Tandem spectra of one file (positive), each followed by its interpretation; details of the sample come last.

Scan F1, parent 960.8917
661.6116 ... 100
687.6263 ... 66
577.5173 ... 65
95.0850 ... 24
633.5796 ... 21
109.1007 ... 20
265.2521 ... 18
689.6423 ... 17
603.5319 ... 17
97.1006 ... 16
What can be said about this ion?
Lipid: TG 58:2 (C61H114O6, [M+NH4]+). Retention time: 30.3 min.
Annotated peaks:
689.6423 C45H85O4+
687.6263 C45H83O4+
661.6116 C43H81O4+
633.5796 C41H77O4+
603.5319 C39H71O4+
577.5173 C37H69O4+
265.2521 C18H33O+
109.1007 C8H13+
97.1006 C7H13+
95.0850 C7H11+

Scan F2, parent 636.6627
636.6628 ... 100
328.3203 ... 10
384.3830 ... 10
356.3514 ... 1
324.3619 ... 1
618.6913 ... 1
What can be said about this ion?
Best ion formula, uncertain: C42H86NO2+. (p = 0.87). Retention time: 29.4 min.
Annotated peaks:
636.6628 C42H86NO2+ precursor
384.3830 C24H50NO2+
356.3514 C22H46NO2+
328.3203 C20H42NO2+
324.3619 C22H46N+

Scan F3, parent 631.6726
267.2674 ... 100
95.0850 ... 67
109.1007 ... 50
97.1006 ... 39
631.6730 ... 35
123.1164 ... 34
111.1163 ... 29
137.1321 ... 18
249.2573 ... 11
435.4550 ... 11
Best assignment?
Composition C44H87O+; not identified further. (p = 0.92). Retention time: 29.9 min.
Ranked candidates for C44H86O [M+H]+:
CCCCCCCCC=CCCCCCCCC(=O)CCCCCCCCCCCCCCCCCCCCCCCCCC (in silico) (0.08)
CCCCCCCCCCCCCCCCCCCCCCCCCCC=CC(=O)CCCCCCCCCCCCCCC (in silico) (0.03)
other (0.89)
Annotated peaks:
631.6730 C44H87O+ precursor
435.4550 C30H59O+ (loss of C14H28)
267.2674 C18H35O+
249.2573 C18H33+
137.1321 C10H17+
123.1164 C9H15+
111.1163 C8H15+
109.1007 C8H13+
97.1006 C7H13+
95.0850 C7H11+

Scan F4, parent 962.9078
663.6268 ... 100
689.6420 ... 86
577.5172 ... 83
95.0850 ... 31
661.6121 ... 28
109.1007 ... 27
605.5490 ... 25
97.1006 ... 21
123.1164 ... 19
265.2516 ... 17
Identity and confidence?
[M+NH4]+ of TG 58:1, C61H116O6 (rule-based lipid annotation). Retention time: 31.3 min.
Annotated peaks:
689.6420 C45H85O4+
663.6268 C43H83O4+
661.6121 C43H81O4+
605.5490 C39H73O4+
577.5172 C37H69O4+
265.2516 C18H33O+
123.1164 C9H15+
109.1007 C8H13+
97.1006 C7H13+
95.0850 C7H11+

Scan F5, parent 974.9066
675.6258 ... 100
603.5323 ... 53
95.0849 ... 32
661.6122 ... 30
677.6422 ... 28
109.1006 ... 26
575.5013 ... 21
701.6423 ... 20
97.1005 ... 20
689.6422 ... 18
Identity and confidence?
Level 3: TG 59:2 | C62H116O6 | [M+NH4]+. Retention time: 31.0 min.
Annotated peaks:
701.6423 C46H85O4+
689.6422 C45H85O4+
677.6422 C44H85O4+
675.6258 C44H83O4+
661.6122 C43H81O4+
603.5323 C39H71O4+
575.5013 C37H67O4+
109.1006 C8H13+
97.1005 C7H13+
95.0849 C7H11+

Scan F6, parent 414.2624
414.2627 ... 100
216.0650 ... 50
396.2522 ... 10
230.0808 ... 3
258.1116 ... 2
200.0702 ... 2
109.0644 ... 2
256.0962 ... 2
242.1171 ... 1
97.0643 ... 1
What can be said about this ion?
Likely formula C25H35NO4 ([M+H]+, ion C25H36NO4+). (p = 0.99). Retention time: 31.8 min.
Ranked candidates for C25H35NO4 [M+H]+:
CCC(C)CC(C)CCC1CCCC(c2c(O)c(-c3ccc(O)cc3)c[nH]c2=O)O1 (0.21)
CCC(C)CC(C)CCC1CCCC(c2c(O)c(-c3ccccc3)cn(O)c2=O)O1 (in silico) (0.04)
other (0.75)
Annotated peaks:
414.2627 C25H36NO4+ precursor
396.2522 C25H34NO3+ (loss of H2O)
230.0808 C13H12NO3+ (loss of C12H24O)
216.0650 C12H10NO3+ (loss of C13H26O)

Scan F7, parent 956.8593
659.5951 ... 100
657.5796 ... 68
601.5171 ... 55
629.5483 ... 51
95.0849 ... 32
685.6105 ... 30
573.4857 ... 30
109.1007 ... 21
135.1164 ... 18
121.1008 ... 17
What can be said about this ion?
[M+NH4]+ of TG 58:4, C61H110O6 (rule-based lipid annotation). Sum composition; the individual chains are not resolved. Retention time: 29.0 min.
Annotated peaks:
685.6105 C45H81O4+
659.5951 C43H79O4+
657.5796 C43H77O4+
629.5483 C41H73O4+
601.5171 C39H69O4+
573.4857 C37H65O4+
135.1164 C10H15+
121.1008 C9H13+
109.1007 C8H13+
95.0849 C7H11+

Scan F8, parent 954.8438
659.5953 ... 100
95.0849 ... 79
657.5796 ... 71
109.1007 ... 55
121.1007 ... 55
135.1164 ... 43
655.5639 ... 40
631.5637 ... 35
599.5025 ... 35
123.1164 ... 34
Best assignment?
Composition C61H112NO6+; not identified further. (p = 1.00). Retention time: 28.6 min.
Annotated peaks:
659.5953 C43H79O4+
657.5796 C43H77O4+
655.5639 C43H75O4+
631.5637 C41H75O4+
599.5025 C39H67O4+
135.1164 C10H15+
123.1164 C9H15+
121.1007 C9H13+
109.1007 C8H13+
95.0849 C7H11+

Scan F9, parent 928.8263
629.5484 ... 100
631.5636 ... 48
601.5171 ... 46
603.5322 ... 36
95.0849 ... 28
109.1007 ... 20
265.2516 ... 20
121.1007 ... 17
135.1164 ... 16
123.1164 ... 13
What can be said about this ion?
Level 3: TG 56:4 | C59H106O6 | [M+NH4]+. Retention time: 28.4 min.
Annotated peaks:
631.5636 C41H75O4+
629.5484 C41H73O4+
603.5322 C39H71O4+
601.5171 C39H69O4+
265.2516 C18H33O+
135.1164 C10H15+
123.1164 C9H15+
121.1007 C9H13+
109.1007 C8H13+
95.0849 C7H11+

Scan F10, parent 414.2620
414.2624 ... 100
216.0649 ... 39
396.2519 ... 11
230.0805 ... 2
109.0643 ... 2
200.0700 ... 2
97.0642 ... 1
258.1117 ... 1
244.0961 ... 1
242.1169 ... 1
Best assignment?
Likely formula C25H35NO4 ([M+H]+, ion C25H36NO4+). (p = 0.99). Retention time: 30.0 min.
Ranked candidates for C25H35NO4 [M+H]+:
CCC(C)CC(C)CCC1CCCC(c2c(O)c(-c3ccc(O)cc3)c[nH]c2=O)O1 (0.21)
CCC(C)CC(C)CCC1CCCC(c2c(O)c(-c3ccccc3)cn(O)c2=O)O1 (in silico) (0.04)
other (0.75)
Annotated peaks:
414.2624 C25H36NO4+ precursor
396.2519 C25H34NO3+ (loss of H2O)
230.0805 C13H12NO3+ (loss of C12H24O)
216.0649 C12H10NO3+ (loss of C13H26O)
109.0643 C7H9O+

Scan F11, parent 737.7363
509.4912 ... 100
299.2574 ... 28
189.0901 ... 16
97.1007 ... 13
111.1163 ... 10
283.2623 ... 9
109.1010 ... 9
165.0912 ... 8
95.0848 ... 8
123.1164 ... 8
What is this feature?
Composition C48H97O4+; not identified further. Class: Glycerolipids. (p = 0.91). Retention time: 29.3 min.
Annotated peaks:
509.4912 C33H65O3+
299.2574 C18H35O3+
283.2623 C18H35O2+
123.1164 C9H15+
111.1163 C8H15+
109.1010 C8H13+
97.1007 C7H13+
95.0848 C7H11+

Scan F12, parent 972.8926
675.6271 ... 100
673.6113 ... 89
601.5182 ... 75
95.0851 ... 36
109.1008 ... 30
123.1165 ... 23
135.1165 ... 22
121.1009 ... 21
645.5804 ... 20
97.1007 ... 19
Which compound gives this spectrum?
Lipid: TG 59:3 (C62H114O6, [M+NH4]+). Only the total of carbons and double bonds is known. Retention time: 30.2 min.
Annotated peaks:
675.6271 C44H83O4+
673.6113 C44H81O4+
645.5804 C42H77O4+
601.5182 C39H69O4+
135.1165 C10H15+
123.1165 C9H15+
121.1009 C9H13+
109.1008 C8H13+
97.1007 C7H13+
95.0851 C7H11+

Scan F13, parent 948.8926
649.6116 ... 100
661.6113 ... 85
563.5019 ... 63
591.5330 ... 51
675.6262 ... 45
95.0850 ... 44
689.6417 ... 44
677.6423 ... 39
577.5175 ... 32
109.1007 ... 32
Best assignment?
Level 3: TG 57:1 | C60H114O6 | [M+NH4]+. Only the total of carbons and double bonds is known. Retention time: 30.7 min.
Annotated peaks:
689.6417 C45H85O4+
677.6423 C44H85O4+
675.6262 C44H83O4+
661.6113 C43H81O4+
649.6116 C42H81O4+
591.5330 C38H71O4+
577.5175 C37H69O4+
563.5019 C36H67O4+
109.1007 C8H13+
95.0850 C7H11+

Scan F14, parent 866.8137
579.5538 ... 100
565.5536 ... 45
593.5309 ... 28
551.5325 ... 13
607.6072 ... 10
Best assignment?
Composition C54H108NO6+; not identified further. (p = 0.94). Retention time: 28.9 min.
Annotated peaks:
565.5536 C37H73O3+

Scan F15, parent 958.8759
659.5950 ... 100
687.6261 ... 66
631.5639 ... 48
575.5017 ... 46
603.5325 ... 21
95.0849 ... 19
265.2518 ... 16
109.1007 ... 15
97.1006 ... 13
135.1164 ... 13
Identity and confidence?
Level 3: TG 58:3 | C61H112O6 | [M+NH4]+. Sum composition; the individual chains are not resolved. Retention time: 29.5 min.
Annotated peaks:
687.6261 C45H83O4+
659.5950 C43H79O4+
631.5639 C41H75O4+
603.5325 C39H71O4+
575.5017 C37H67O4+
265.2518 C18H33O+
135.1164 C10H15+
109.1007 C8H13+
97.1006 C7H13+
95.0849 C7H11+

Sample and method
Source given for the study: soil microbial community
Acquired on: LTQ Orbitrap Velos Pro
Study design: Arid grassland soil was dried at 45 C for 7 days to simulate summer drought, then wet to 19% water content. The soil lipidome was profiled over the first 180 min after wet-up, compared with the dry soil at 0 min.
Material: arid grassland soil
Treatment: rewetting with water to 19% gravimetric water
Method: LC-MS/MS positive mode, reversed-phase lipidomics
Time: 90 min after wet-up
Project: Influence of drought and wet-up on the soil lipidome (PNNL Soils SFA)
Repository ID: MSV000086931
